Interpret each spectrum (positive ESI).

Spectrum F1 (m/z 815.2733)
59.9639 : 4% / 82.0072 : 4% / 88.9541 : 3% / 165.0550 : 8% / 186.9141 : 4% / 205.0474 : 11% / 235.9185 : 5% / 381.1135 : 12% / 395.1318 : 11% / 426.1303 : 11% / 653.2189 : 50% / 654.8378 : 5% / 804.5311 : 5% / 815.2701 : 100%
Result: C38H48NaO18+; most likely C38H48O18 as [M+Na]+. No structure assigned. Confidence 0.94. Eluted at 281 s.
Peak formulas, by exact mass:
  m/z 165.0550 C9H9O3+
  m/z 205.0474 C9H10NaO4+
  m/z 426.1303 C23H22O8+•
  m/z 653.2189 C32H38NaO13+
  m/z 815.2701 precursor

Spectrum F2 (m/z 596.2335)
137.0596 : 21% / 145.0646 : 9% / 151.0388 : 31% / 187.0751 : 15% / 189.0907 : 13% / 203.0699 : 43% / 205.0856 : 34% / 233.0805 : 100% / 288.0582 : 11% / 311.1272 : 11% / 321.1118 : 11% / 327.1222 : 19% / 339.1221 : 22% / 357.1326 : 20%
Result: Putatively 8-Hydroxypinoresinol-acetat (C28H34O13, [M+NH4]+): COc1cc(C2OCC3(OC(C)=O)C(c4ccc(OC5OC(CO)C(O)C(O)C5O)c(OC)c4)OCC23)ccc1O Isomers are not excluded. Belongs to Lignans, neolignans and related compounds / Lignan glycosides. Eluted at 283 s.
Peak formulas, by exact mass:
  m/z 137.0596 C8H9O2+
  m/z 145.0646 C10H9O+
  m/z 151.0388 C8H7O3+
  m/z 187.0751 C12H11O2+
  m/z 189.0907 C12H13O2+
  m/z 203.0699 C12H11O3+
  m/z 205.0856 C12H13O3+
  m/z 233.0805 C13H13O4+
  m/z 311.1272 C19H19O4+
  m/z 321.1118 C20H17O4+
  m/z 327.1222 C19H19O5+
  m/z 339.1221 C20H19O5+
  m/z 357.1326 C20H21O6+

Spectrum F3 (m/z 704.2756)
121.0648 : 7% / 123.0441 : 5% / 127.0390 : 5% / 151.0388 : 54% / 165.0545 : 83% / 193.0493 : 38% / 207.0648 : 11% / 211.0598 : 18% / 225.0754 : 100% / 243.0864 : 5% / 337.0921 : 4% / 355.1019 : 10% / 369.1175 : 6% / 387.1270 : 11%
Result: Nuezhenide, C31H42O17, [M+NH4]+, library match (level 2). SMILES O=C(OC)C1=COC(OC2OC(CO)C(O)C(O)C2O)C(=CC)C1CC(=O)OCC1OC(OCCc2ccc(O)cc2)C(O)C(O)C1O Isomers are not excluded. Class: Lipids and lipid-like molecules / Saccharolipids. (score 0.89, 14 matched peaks). Eluted at 284 s.
Peak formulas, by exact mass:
  m/z 121.0648 C8H9O+
  m/z 127.0390 C6H7O3+
  m/z 151.0388 C8H7O3+
  m/z 165.0545 C9H9O3+
  m/z 193.0493 C10H9O4+
  m/z 207.0648 C11H11O4+
  m/z 211.0598 C10H11O5+
  m/z 225.0754 C11H13O5+
  m/z 337.0921 C16H17O8+
  m/z 355.1019 C16H19O9+
  m/z 369.1175 C17H21O9+

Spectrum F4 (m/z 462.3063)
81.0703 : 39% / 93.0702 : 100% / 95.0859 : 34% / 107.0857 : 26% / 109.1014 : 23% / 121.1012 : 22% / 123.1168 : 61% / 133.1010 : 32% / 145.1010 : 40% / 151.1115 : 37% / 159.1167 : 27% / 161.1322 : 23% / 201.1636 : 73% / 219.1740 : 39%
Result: Level 3: related to the [M+NH4]+ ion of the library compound, CC(CCOC(=O)CCC(=O)O)CCC1(C)C(C)CCC2(C)C1CC(O)C(O)C2(C)O, with +O -CH2 (+1.9793 Da). So [M+NH4]+ of C23H40O8. The scaffold is a hypothesis. Eluted at 285 s.
Peak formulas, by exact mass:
  m/z 81.0703 C6H9+
  m/z 93.0702 C7H9+
  m/z 95.0859 C7H11+
  m/z 107.0857 C8H11+
  m/z 109.1014 C8H13+
  m/z 121.1012 C9H13+
  m/z 123.1168 C9H15+
  m/z 133.1010 C10H13+
  m/z 145.1010 C11H13+
  m/z 151.1115 C10H15O+
  m/z 159.1167 C12H15+
  m/z 161.1322 C12H17+
  m/z 201.1636 C15H21+

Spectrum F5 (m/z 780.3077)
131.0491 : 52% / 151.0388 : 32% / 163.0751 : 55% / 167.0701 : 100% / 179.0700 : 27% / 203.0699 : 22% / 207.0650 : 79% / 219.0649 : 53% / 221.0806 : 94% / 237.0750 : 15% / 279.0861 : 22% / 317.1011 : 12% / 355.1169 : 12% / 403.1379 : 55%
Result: C37H50NO17+; most likely C37H46O17 as [M+NH4]+. No structure assigned. Likely class: Lignan glycosides. Confidence 0.99. Eluted at 285 s.
Peak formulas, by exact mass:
  m/z 131.0491 C9H7O+
  m/z 151.0388 C8H7O3+
  m/z 163.0751 C10H11O2+
  m/z 167.0701 C9H11O3+
  m/z 179.0700 C10H11O3+
  m/z 203.0699 C12H11O3+
  m/z 207.0650 C11H11O4+
  m/z 219.0649 C12H11O4+
  m/z 221.0806 C12H13O4+
  m/z 237.0750 C12H13O5+
  m/z 279.0861 C14H15O6+
  m/z 317.1011 C17H17O6+
  m/z 355.1169 C20H19O6+
  m/z 403.1379 C21H23O8+

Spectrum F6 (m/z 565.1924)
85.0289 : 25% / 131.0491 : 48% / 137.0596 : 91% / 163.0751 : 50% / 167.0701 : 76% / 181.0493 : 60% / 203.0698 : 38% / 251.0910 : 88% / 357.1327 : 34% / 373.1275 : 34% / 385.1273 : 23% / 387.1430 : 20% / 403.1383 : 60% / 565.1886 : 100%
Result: The ion is C27H33O13+. Likely class: Lignan glycosides. Confidence 1.00. Eluted at 286 s.
Peak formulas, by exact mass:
  m/z 85.0289 C4H5O2+
  m/z 131.0491 C9H7O+
  m/z 137.0596 C8H9O2+
  m/z 163.0751 C10H11O2+
  m/z 167.0701 C9H11O3+
  m/z 181.0493 C9H9O4+
  m/z 203.0698 C12H11O3+
  m/z 251.0910 C13H15O5+
  m/z 357.1327 C20H21O6+
  m/z 373.1275 C20H21O7+
  m/z 385.1273 C21H21O7+
  m/z 387.1430 C21H23O7+
  m/z 403.1383 C21H23O8+
  m/z 565.1886 precursor

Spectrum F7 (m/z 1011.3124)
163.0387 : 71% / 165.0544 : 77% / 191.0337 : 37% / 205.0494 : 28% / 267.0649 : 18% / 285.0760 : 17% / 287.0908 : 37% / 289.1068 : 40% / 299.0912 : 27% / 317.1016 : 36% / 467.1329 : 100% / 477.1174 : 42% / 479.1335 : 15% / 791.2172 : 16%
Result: Unknown. Eluted at 287 s.

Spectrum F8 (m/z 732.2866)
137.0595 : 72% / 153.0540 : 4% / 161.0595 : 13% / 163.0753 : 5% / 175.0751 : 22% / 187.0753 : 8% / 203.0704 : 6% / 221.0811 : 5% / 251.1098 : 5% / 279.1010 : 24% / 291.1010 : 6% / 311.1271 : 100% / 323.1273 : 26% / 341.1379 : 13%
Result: C36H46NO15+; most likely C36H42O15 as [M+NH4]+. No structure assigned. Confidence 0.98. Eluted at 288 s.
Peak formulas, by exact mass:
  m/z 137.0595 C8H9O2+
  m/z 161.0595 C10H9O2+
  m/z 163.0753 C10H11O2+
  m/z 175.0751 C11H11O2+
  m/z 187.0753 C12H11O2+
  m/z 203.0704 C12H11O3+
  m/z 221.0811 C12H13O4+
  m/z 279.1010 C18H15O3+
  m/z 291.1010 C19H15O3+
  m/z 311.1271 C19H19O4+
  m/z 323.1273 C20H19O4+
  m/z 341.1379 C20H21O5+

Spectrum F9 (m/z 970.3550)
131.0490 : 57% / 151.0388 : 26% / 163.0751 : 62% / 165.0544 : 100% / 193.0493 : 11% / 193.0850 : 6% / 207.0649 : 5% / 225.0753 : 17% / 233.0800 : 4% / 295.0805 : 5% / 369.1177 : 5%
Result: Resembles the [M+NH4]+ spectrum of Sambacolignoside (CC=C1C(OC2OC(CO)C(O)C(O)C2O)OC=C(C(=O)OC)C1CC(=O)OCC1OC(OC23COC(c4ccc(O)c(OC)c4)C2COC3c2ccc(O)c(OC)c2)C(O)C(O)C1O, m/z 940.3445); the precursor differs by +CH2O. Ion C44H60NO23+, neutral C44H56O23. The scaffold is a hypothesis. Eluted at 288 s.
Peak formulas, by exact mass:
  m/z 131.0490 C9H7O+
  m/z 151.0388 C8H7O3+
  m/z 163.0751 C10H11O2+
  m/z 165.0544 C9H9O3+
  m/z 193.0493 C10H9O4+
  m/z 193.0850 C11H13O3+
  m/z 207.0649 C11H11O4+
  m/z 225.0753 C11H13O5+
  m/z 233.0800 C13H13O4+
  m/z 295.0805 C14H15O7+

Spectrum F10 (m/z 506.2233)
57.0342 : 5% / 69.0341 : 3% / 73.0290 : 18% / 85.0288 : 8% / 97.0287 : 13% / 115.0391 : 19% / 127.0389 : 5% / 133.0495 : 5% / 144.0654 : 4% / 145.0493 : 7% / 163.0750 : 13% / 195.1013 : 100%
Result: Level 3: related to the [M+NH4]+ ion of Gaultherin, COC(=O)c1ccccc1OC1OC(COC2OCC(O)C(O)C2O)C(O)C(O)C1O, with +C3H6 (+42.0470 Da). Ion C22H36NO12+, neutral C22H32O12. The link is tentative. Eluted at 289 s.
Peak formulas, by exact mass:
  m/z 57.0342 C3H5O+
  m/z 69.0341 C4H5O+
  m/z 73.0290 C3H5O2+
  m/z 85.0288 C4H5O2+
  m/z 97.0287 C5H5O2+
  m/z 115.0391 C5H7O3+
  m/z 127.0389 C6H7O3+
  m/z 133.0495 C5H9O4+
  m/z 145.0493 C6H9O4+
  m/z 163.0750 C10H11O2+
  m/z 195.1013 C11H15O3+

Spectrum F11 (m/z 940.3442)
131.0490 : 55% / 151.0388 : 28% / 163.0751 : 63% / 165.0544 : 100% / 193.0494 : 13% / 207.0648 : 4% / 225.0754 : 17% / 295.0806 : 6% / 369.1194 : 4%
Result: C43H58NO22+; most likely C43H54O22 as [M+NH4]+. No structure assigned. Likely class: Lignan glycosides. Confidence 0.97. Eluted at 289 s.
Structure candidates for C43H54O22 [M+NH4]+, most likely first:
  Sambacolignoside, CC=C1C(OC2OC(CO)C(O)C(O)C2O)OC=C(C(=O)OC)C1CC(=O)OCC1OC(OC23COC(c4ccc(O)c(OC)c4)C2COC3c2ccc(O)c(OC)c2)C(O)C(O)C1O, p=21%
  none of these, p=79%
Peak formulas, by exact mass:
  m/z 131.0490 C9H7O+
  m/z 151.0388 C8H7O3+
  m/z 163.0751 C10H11O2+
  m/z 165.0544 C9H9O3+
  m/z 193.0494 C10H9O4+
  m/z 207.0648 C11H11O4+
  m/z 225.0754 C11H13O5+
  m/z 295.0806 C14H15O7+

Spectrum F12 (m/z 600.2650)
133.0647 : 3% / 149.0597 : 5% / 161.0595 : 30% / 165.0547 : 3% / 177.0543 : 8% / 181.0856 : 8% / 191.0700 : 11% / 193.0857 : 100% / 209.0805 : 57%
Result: C28H42NO13+; most likely C28H38O13 as [M+NH4]+. No structure assigned. Confidence 0.99. Eluted at 291 s.
Peak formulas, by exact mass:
  m/z 149.0597 C9H9O2+
  m/z 161.0595 C10H9O2+
  m/z 177.0543 C10H9O3+
  m/z 181.0856 C10H13O3+
  m/z 191.0700 C11H11O3+
  m/z 193.0857 C11H13O3+
  m/z 209.0805 C11H13O4+

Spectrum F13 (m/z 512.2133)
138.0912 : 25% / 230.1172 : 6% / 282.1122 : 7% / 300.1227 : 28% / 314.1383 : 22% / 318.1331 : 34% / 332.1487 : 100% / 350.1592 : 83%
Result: C24H34NO11+; most likely C24H33NO11 as [M+H]+. No structure assigned. Confidence 0.94. Eluted at 292 s.
Peak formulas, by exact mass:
  m/z 138.0912 C8H12NO+
  m/z 230.1172 C14H16NO2+
  m/z 300.1227 C17H18NO4+
  m/z 314.1383 C18H20NO4+
  m/z 318.1331 C17H20NO5+
  m/z 332.1487 C18H22NO5+
  m/z 350.1592 C18H24NO6+

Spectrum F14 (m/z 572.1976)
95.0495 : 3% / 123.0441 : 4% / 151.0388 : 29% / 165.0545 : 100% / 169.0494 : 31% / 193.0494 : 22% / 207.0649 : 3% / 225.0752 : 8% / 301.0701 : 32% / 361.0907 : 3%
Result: C25H34NO14+; most likely C25H30O14 as [M+NH4]+. No structure assigned. Confidence 0.99. Eluted at 292 s.
Peak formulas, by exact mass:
  m/z 123.0441 C7H7O2+
  m/z 151.0388 C8H7O3+
  m/z 165.0545 C9H9O3+
  m/z 169.0494 C8H9O4+
  m/z 193.0494 C10H9O4+
  m/z 225.0752 C11H13O5+
  m/z 301.0701 C16H13O6+

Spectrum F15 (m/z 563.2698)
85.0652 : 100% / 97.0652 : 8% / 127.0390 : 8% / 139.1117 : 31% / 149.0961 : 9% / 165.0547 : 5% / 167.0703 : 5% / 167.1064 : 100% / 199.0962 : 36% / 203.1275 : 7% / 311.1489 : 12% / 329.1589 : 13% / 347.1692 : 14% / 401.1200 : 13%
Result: C26H43O13+; most likely C26H42O13 as [M+H]+. No structure assigned. Confidence 0.93. Eluted at 293 s.
Peak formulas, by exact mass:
  m/z 85.0652 C5H9O+
  m/z 97.0652 C6H9O+
  m/z 127.0390 C6H7O3+
  m/z 139.1117 C9H15O+
  m/z 149.0961 C10H13O+
  m/z 165.0547 C9H9O3+
  m/z 167.0703 C9H11O3+
  m/z 167.1064 C10H15O2+
  m/z 199.0962 C10H15O4+
  m/z 203.1275 C10H19O4+
  m/z 311.1489 C16H23O6+
  m/z 329.1589 C16H25O7+
  m/z 347.1692 C16H27O8+

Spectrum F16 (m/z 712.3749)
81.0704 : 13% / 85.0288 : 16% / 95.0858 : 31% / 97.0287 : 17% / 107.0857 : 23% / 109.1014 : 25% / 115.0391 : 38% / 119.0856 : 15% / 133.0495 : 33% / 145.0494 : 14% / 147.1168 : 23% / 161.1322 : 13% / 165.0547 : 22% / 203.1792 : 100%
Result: C32H58NO16+; most likely C32H54O16 as [M+NH4]+. No structure assigned. Likely class: Prenol lipids. Confidence 0.99. Eluted at 293 s.
Peak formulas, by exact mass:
  m/z 81.0704 C6H9+
  m/z 85.0288 C4H5O2+
  m/z 95.0858 C7H11+
  m/z 97.0287 C5H5O2+
  m/z 107.0857 C8H11+
  m/z 109.1014 C8H13+
  m/z 115.0391 C5H7O3+
  m/z 119.0856 C9H11+
  m/z 133.0495 C5H9O4+
  m/z 145.0494 C6H9O4+
  m/z 147.1168 C11H15+
  m/z 161.1322 C12H17+
  m/z 165.0547 C9H9O3+
  m/z 203.1792 C15H23+

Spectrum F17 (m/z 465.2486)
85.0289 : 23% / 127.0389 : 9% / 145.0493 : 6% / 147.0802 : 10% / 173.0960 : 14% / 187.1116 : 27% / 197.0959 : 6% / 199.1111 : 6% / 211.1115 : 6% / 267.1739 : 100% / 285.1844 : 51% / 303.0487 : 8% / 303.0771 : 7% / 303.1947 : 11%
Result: C25H37O8+; most likely C25H36O8 as [M+H]+. No structure assigned. Confidence 0.94. Eluted at 294 s.
Peak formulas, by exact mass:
  m/z 85.0289 C4H5O2+
  m/z 127.0389 C6H7O3+
  m/z 145.0493 C6H9O4+
  m/z 147.0802 C10H11O+
  m/z 173.0960 C12H13O+
  m/z 187.1116 C13H15O+
  m/z 197.0959 C14H13O+
  m/z 199.1111 C14H15O+
  m/z 211.1115 C15H15O+
  m/z 267.1739 C19H23O+
  m/z 285.1844 C19H25O2+
  m/z 303.1947 C19H27O3+

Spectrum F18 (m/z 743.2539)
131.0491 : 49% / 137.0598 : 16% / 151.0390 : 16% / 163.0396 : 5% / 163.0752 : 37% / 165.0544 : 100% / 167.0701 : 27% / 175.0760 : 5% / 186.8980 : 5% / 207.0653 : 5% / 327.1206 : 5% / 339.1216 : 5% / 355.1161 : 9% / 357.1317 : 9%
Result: No annotation. Eluted at 294 s.

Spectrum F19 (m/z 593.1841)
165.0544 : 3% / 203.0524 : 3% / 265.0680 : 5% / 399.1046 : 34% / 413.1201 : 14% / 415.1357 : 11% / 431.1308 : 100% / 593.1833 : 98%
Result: C26H34NaO14+; most likely C26H34O14 as [M+Na]+. No structure assigned. Likely class: Prenol lipids. Confidence 0.98. Eluted at 297 s.
Structure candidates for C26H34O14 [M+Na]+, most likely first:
  2''-Methoxy-(S)-oleuropein, CC=C1C(OC2OC(CO)C(O)C(O)C2O)OC=C(C(=O)OC)C1CC(=O)OCC(OC)c1ccc(O)c(O)c1, p=24%
  none of these, p=76%
Peak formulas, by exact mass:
  m/z 265.0680 C11H14NaO6+
  m/z 399.1046 C19H20NaO8+
  m/z 413.1201 C20H22NaO8+
  m/z 415.1357 C20H24NaO8+
  m/z 431.1308 C20H24NaO9+
  m/z 593.1833 precursor

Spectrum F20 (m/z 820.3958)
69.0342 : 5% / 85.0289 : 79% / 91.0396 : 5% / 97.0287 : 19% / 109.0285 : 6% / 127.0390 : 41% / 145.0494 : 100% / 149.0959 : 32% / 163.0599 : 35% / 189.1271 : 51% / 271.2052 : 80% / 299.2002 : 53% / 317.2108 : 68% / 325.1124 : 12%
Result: C38H62NO18+; most likely C38H58O18 as [M+NH4]+. No structure assigned. Likely class: Prenol lipids. Confidence 0.99. Eluted at 298 s.
Structure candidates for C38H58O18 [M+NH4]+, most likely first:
  C=C1CC23CCC4C(C)(C(=O)O)CCCC45CC(CC1(OC1OC(CO)C(O)C(OC4OC(CO)C(O)C(O)C4O)C1OC1OC(CO)C(O)C(O)C1O)C2)C35, p=10%
  none of these, p=90%
Peak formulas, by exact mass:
  m/z 69.0342 C4H5O+
  m/z 85.0289 C4H5O2+
  m/z 91.0396 C3H7O3+
  m/z 97.0287 C5H5O2+
  m/z 109.0285 C6H5O2+
  m/z 127.0390 C6H7O3+
  m/z 145.0494 C6H9O4+
  m/z 149.0959 C10H13O+
  m/z 163.0599 C6H11O5+
  m/z 189.1271 C13H17O+
  m/z 271.2052 C19H27O+
  m/z 299.2002 C20H27O2+
  m/z 317.2108 C20H29O3+
  m/z 325.1124 C12H21O10+

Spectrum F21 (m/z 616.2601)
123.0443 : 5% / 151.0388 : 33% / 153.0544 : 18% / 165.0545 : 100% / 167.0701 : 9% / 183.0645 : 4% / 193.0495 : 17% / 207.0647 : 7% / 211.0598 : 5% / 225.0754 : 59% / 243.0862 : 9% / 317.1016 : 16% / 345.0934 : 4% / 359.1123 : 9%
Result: C28H42NO14+; most likely C28H38O14 as [M+NH4]+. No structure assigned. Likely class: Prenol lipids. Confidence 0.98. Eluted at 298 s.
Peak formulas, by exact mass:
  m/z 123.0443 C7H7O2+
  m/z 151.0388 C8H7O3+
  m/z 153.0544 C8H9O3+
  m/z 165.0545 C9H9O3+
  m/z 167.0701 C9H11O3+
  m/z 183.0645 C9H11O4+
  m/z 193.0495 C10H9O4+
  m/z 207.0647 C11H11O4+
  m/z 211.0598 C10H11O5+
  m/z 225.0754 C11H13O5+
  m/z 243.0862 C11H15O6+
  m/z 317.1016 C17H17O6+

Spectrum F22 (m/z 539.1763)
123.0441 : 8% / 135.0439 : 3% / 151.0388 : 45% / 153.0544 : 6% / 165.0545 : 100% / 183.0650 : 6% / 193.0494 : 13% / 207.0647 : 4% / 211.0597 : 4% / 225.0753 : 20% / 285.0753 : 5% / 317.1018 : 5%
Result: The ion is C25H31O13+. Likely class: Prenol lipids. Confidence 0.98. Eluted at 299 s.
Peak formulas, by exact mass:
  m/z 123.0441 C7H7O2+
  m/z 151.0388 C8H7O3+
  m/z 153.0544 C8H9O3+
  m/z 165.0545 C9H9O3+
  m/z 183.0650 C9H11O4+
  m/z 193.0494 C10H9O4+
  m/z 211.0597 C10H11O5+
  m/z 225.0753 C11H13O5+
  m/z 285.0753 C16H13O5+
  m/z 317.1018 C17H17O6+

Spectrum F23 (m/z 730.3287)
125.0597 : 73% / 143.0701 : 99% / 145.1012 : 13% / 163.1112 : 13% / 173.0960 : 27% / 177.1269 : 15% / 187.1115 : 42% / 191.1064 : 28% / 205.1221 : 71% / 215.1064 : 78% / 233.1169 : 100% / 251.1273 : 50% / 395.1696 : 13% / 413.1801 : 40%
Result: C34H52NO16+; most likely C34H48O16 as [M+NH4]+. No structure assigned. Confidence 0.93. Eluted at 300 s.
Peak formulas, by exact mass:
  m/z 125.0597 C7H9O2+
  m/z 143.0701 C7H11O3+
  m/z 145.1012 C11H13+
  m/z 163.1112 C11H15O+
  m/z 173.0960 C12H13O+
  m/z 177.1269 C12H17O+
  m/z 187.1115 C13H15O+
  m/z 191.1064 C12H15O2+
  m/z 205.1221 C13H17O2+
  m/z 215.1064 C14H15O2+
  m/z 233.1169 C14H17O3+
  m/z 251.1273 C14H19O4+
  m/z 395.1696 C20H27O8+
  m/z 413.1801 C20H29O9+

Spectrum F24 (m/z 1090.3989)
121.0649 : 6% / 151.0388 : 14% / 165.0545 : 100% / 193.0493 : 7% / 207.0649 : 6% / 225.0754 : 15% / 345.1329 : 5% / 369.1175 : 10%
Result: C48H68NO27+; most likely C48H64O27 as [M+NH4]+. No structure assigned. Likely class: Saccharolipids. Confidence 0.93. Eluted at 301 s.
Structure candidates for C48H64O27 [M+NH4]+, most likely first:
  Oleonuezhenide, CC=C1C(OC2OC(CO)C(O)C(O)C2O)OC=C(C(=O)OC)C1CC(=O)OCC1OC(OCCc2ccc(O)cc2)C(OC(=O)CC2C(C(=O)OC)=COC(OC3OC(CO)C(O)C(O)C3O)C2=CC)C(O)C1O, p=14%
  CC=C1C(OC2OC(CO)C(O)C(O)C2O)OC=C(C(=O)OC)C1CC(=O)OCC1OC(OCCc2ccc(O)cc2)C(O)C(O)C1OC(=O)CC1C(C(=O)OC)=COC(OC2OC(CO)C(O)C(O)C2O)C1=CC, p=10%
  CC=C1C(OC2OC(CO)C(O)C(O)C2O)OC=C(C(=O)OC)C1CC(=O)Oc1ccc(CCOC2OC(CCC(=O)OC3C(C(=O)OC)=COC(OC4OC(CO)C(O)C(O)C4O)C3=CC)C(O)C(O)C2O)cc1, p=6%
  CC=C1C(OC2OC(CO)C(O)C(O)C2O)OC=C(C(=O)OC)C1CC(=O)OCCc1ccc(OC2OC(COC(=O)CC3C(C(=O)OC)=COC(OC4OC(CO)C(O)C(O)C4O)C3=CC)C(O)C(O)C2O)cc1, p=4%
  CC=C1C(OC2OC(CO)C(O)C(O)C2O)OC=C(C(=O)OC)C1CC(=O)OC1C(O)C(CO)OC(OC2OC=C(C(=O)OC)C(CC(=O)OCC3OC(OCCc4ccc(O)cc4)C(O)C(O)C3O)C2=CC)C1O, p=3%
  none of these, p=63%
Peak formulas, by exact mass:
  m/z 121.0649 C8H9O+
  m/z 151.0388 C8H7O3+
  m/z 165.0545 C9H9O3+
  m/z 193.0493 C10H9O4+
  m/z 207.0649 C11H11O4+
  m/z 225.0754 C11H13O5+
  m/z 345.1329 C19H21O6+
  m/z 369.1175 C17H21O9+

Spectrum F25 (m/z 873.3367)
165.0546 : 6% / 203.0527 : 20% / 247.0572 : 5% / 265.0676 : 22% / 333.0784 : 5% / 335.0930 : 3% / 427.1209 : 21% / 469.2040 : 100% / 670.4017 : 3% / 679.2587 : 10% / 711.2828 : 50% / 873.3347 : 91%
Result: No confident match or formula. Eluted at 301 s.

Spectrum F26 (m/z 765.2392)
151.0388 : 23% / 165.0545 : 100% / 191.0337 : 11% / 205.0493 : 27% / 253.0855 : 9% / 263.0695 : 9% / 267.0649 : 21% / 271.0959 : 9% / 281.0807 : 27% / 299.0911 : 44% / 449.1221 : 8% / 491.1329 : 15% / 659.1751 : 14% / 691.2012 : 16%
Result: No annotation. Eluted at 304 s.

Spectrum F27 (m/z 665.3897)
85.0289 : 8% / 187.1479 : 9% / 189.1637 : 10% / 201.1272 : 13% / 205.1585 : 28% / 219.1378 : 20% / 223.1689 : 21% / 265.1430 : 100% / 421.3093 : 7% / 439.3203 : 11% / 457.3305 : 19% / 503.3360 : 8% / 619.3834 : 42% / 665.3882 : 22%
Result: The ion is C36H57O11+. Confidence 0.99. Eluted at 305 s.
Peak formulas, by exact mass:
  m/z 85.0289 C4H5O2+
  m/z 187.1479 C14H19+
  m/z 189.1637 C14H21+
  m/z 201.1272 C14H17O+
  m/z 205.1585 C14H21O+
  m/z 219.1378 C14H19O2+
  m/z 223.1689 C14H23O2+
  m/z 265.1430 C15H21O4+
  m/z 421.3093 C29H41O2+
  m/z 439.3203 C29H43O3+
  m/z 457.3305 C29H45O4+
  m/z 503.3360 C30H47O6+
  m/z 619.3834 C35H55O9+ (CH2O2 lost)
  m/z 665.3882 precursor

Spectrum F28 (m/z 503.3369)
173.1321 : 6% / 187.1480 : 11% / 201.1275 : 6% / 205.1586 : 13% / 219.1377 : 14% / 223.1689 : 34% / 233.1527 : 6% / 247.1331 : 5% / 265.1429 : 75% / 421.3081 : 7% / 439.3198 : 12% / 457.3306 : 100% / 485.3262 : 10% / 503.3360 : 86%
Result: The ion is C30H47O6+. Confidence 0.99. Eluted at 306 s.
Peak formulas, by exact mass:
  m/z 173.1321 C13H17+
  m/z 187.1480 C14H19+
  m/z 201.1275 C14H17O+
  m/z 205.1586 C14H21O+
  m/z 219.1377 C14H19O2+
  m/z 223.1689 C14H23O2+
  m/z 233.1527 C15H21O2+
  m/z 247.1331 C15H19O3+
  m/z 265.1429 C15H21O4+
  m/z 421.3081 C29H41O2+ (CH6O4 lost)
  m/z 439.3198 C29H43O3+ (CH2O2 + H2O lost)
  m/z 457.3306 C29H45O4+ (CH2O2 lost)
  m/z 485.3262 C30H45O5+ (H2O lost)
  m/z 503.3360 precursor

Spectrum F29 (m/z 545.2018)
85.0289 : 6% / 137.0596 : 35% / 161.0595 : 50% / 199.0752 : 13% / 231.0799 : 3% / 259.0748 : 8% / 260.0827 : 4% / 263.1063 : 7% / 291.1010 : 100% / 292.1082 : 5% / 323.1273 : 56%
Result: The ion is C28H33O11+. Likely class: 2-arylbenzofuran flavonoids. Confidence 0.99. Eluted at 306 s.
Peak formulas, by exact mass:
  m/z 85.0289 C4H5O2+
  m/z 137.0596 C8H9O2+
  m/z 161.0595 C10H9O2+
  m/z 199.0752 C13H11O2+
  m/z 259.0748 C18H11O2+
  m/z 263.1063 C18H15O2+
  m/z 291.1010 C19H15O3+
  m/z 323.1273 C20H19O4+

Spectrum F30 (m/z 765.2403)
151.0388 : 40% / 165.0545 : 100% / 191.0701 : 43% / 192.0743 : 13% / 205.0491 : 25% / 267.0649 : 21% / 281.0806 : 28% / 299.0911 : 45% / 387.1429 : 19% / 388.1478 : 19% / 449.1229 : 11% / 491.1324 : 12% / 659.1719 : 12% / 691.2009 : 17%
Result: No annotation. Eluted at 307 s.

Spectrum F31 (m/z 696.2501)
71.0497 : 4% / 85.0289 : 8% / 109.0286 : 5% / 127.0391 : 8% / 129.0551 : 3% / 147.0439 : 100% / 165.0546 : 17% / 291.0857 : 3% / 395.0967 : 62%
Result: C32H42NO16+; most likely C32H38O16 as [M+NH4]+. No structure assigned. Likely class: Cinnamic acids and derivatives. Confidence 0.99. Eluted at 309 s.
Peak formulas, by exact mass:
  m/z 85.0289 C4H5O2+
  m/z 109.0286 C6H5O2+
  m/z 127.0391 C6H7O3+
  m/z 147.0439 C9H7O2+
  m/z 165.0546 C9H9O3+
  m/z 395.0967 C18H19O10+

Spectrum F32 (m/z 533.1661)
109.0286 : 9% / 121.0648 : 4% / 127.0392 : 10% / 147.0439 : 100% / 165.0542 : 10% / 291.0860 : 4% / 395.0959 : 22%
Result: C26H29O12+; most likely C26H28O12 as [M+H]+. No structure assigned. Likely class: Cinnamic acids and derivatives. Confidence 0.97. Eluted at 309 s.
Peak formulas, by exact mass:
  m/z 109.0286 C6H5O2+
  m/z 127.0392 C6H7O3+
  m/z 147.0439 C9H7O2+
  m/z 165.0542 C9H9O3+
  m/z 395.0959 C18H19O10+

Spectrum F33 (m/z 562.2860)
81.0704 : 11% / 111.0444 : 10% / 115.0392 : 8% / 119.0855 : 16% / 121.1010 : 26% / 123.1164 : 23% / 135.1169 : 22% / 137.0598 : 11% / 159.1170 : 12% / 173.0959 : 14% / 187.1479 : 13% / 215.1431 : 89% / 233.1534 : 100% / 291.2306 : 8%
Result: C26H44NO12+; most likely C26H40O12 as [M+NH4]+. No structure assigned. Confidence 0.98. Eluted at 310 s.
Peak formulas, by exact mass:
  m/z 81.0704 C6H9+
  m/z 111.0444 C6H7O2+
  m/z 115.0392 C5H7O3+
  m/z 119.0855 C9H11+
  m/z 121.1010 C9H13+
  m/z 123.1164 C9H15+
  m/z 135.1169 C10H15+
  m/z 137.0598 C8H9O2+
  m/z 159.1170 C12H15+
  m/z 173.0959 C12H13O+
  m/z 187.1479 C14H19+
  m/z 215.1431 C15H19O+
  m/z 233.1534 C15H21O2+
  m/z 291.2306 C19H31O2+

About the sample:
Organism: Fraxinus pennsylvanica
Acquired on: Orbitrap Fusion
This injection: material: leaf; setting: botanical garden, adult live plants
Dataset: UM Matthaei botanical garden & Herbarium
Keywords: Plant peptides
Accession: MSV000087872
